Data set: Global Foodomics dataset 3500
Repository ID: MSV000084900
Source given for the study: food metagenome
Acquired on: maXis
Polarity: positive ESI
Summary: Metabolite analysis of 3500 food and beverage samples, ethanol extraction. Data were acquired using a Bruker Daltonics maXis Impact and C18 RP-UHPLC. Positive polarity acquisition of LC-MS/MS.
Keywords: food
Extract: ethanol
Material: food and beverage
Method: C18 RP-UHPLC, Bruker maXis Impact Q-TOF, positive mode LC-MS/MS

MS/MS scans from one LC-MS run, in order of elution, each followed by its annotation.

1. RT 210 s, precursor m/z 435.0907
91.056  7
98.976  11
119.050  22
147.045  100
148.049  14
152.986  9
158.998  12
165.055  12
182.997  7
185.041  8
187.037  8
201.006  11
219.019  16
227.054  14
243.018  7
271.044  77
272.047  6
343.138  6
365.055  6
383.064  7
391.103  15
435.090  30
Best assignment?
C18H20NaO11+; most likely C18H20O11 as [M+Na]+. No structure assigned. Estimated probability 0.97.

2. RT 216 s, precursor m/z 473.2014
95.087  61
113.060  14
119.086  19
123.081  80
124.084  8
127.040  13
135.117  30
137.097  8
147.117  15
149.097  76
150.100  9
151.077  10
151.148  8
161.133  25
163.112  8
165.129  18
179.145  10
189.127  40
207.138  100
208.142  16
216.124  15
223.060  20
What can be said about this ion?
Peaks explained: 207.138 C13H19O2+, 149.097 C10H13O+, 123.081 C8H11O+. Ion formula C22H33O11+; adduct and structure open. Estimated probability 0.99.

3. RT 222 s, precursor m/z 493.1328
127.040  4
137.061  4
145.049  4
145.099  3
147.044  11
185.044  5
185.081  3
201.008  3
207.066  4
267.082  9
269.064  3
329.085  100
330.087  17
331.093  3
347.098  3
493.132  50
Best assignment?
C21H26NaO12+; most likely C21H26O12 as [M+Na]+. No structure assigned. Estimated probability 0.93.
Chance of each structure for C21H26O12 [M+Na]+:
0.07 CC(O)(CC(=O)O)CC(=O)OCC1OC(OC(=O)C=Cc2ccc(O)cc2)C(O)C(O)C1O (in silico)
0.04 CC(O)(CC(=O)O)CC(=O)OCC1OC(Oc2ccc(C=CC(=O)O)cc2)C(O)C(O)C1O (in silico)
0.89 other

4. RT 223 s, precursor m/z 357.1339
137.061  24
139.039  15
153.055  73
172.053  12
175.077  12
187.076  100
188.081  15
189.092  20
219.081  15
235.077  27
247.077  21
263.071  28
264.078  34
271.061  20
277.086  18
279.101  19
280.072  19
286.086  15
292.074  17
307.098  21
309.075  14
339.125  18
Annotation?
Peaks explained: 187.076 C12H11O2+, 153.055 C8H9O3+. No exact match. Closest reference: Deoxypumilin, C=C1C(=O)OC2C3C(C)=CC(=O)C3=C(C)C(OC(=O)C(C)=CC)C(O)C12 ([M+H-H2O]+ 341.1384), shifted by +15.9949 (+O). That gives C20H21O6+. Treat the relationship as a lead only.

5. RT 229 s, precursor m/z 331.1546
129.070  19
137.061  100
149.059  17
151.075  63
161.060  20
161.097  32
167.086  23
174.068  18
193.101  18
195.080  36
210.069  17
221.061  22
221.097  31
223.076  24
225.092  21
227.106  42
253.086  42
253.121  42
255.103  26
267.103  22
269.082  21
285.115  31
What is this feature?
Peaks explained: 161.097 C11H13O+, 151.075 C9H11O2+, 137.061 C8H9O2+. C19H23O5+; most likely C19H22O5 as [M+H]+. No structure assigned. Estimated probability 0.98.

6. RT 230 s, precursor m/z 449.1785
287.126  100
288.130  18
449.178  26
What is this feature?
C21H30NaO9+; most likely C21H30O9 as [M+Na]+. No structure assigned. Estimated probability 0.93.

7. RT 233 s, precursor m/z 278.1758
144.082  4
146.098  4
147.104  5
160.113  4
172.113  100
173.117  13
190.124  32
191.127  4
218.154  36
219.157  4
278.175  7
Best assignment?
Ion formula C16H24NO3+; adduct and structure open. Estimated probability 0.93.
Chance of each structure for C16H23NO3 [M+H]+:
0.05 CC(=O)OCCCN1CCc2cc(CC(C)O)ccc21
0.03 Cc1ccccc1C1CC(O)C(O)C1NC(=O)C(C)C
0.03 ethyl 2-(3-methoxypiperidin-2-yl)-2-phenylacetate, CCOC(=O)C(c1ccccc1)C1NCCCC1OC
0.89 other

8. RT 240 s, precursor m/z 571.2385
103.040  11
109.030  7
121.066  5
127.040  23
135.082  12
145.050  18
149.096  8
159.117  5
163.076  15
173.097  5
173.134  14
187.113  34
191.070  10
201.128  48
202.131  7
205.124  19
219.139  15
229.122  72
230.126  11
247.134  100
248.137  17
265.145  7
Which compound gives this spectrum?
Fragment formulas: 247.134 C15H19O3+, 229.122 C15H17O2+. C27H39O13+; most likely C27H38O13 as [M+H]+. No structure assigned. Estimated probability 0.93.
Chance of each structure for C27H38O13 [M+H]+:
0.11 CC(C=CC1(O)C(C)=CC(=O)CC1(C)C)=CC(=O)OC(C)(CC(=O)O)CC(=O)OC1OC(CO)C(O)C(O)C1O (in silico)
0.04 CC(C=CC1C(C)=CC(=O)CC1(C)C(=O)O)=CCOC1OC(COC(=O)CC(C)(O)CC(=O)O)C(O)C(O)C1O (in silico)
0.85 other
